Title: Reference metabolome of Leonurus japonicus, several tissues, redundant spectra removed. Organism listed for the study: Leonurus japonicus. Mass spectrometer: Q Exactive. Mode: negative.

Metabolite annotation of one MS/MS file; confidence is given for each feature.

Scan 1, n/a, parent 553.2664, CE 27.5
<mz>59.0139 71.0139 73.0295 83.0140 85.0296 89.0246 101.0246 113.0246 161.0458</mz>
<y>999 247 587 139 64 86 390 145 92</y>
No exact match. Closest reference: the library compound, CC(O)C=CC1C(C)C(OC2OC(CO)C(O)C(O)C2O)C(O)CC1(C)C ([M+CH3COO]- 449.2392), shifted by +104.0262 (+C7H4O). Formula C26H38O9, [M+CH3COO]-. Treat the relationship as a lead only.
Peak formulas, by exact mass: 59.0139: C2H3O2- | 71.0139: C3H3O2- | 73.0295: C3H5O2- | 83.0140: C4H3O2- | 85.0296: C4H5O2- | 89.0246: C3H5O3- | 101.0246: C4H5O3- | 113.0246: C5H5O3- | 161.0458: C6H9O5-

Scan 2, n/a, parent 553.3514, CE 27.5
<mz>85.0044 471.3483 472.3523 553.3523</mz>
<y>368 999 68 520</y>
Unassigned.

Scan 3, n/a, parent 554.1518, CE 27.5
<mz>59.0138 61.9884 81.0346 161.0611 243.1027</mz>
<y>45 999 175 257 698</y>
The ion is best explained as C24H28NO14-.
Peak formulas, by exact mass: 59.0138: C2H3O2- | 81.0346: C5H5O- | 161.0611: C10H9O2- | 243.1027: C15H15O3-
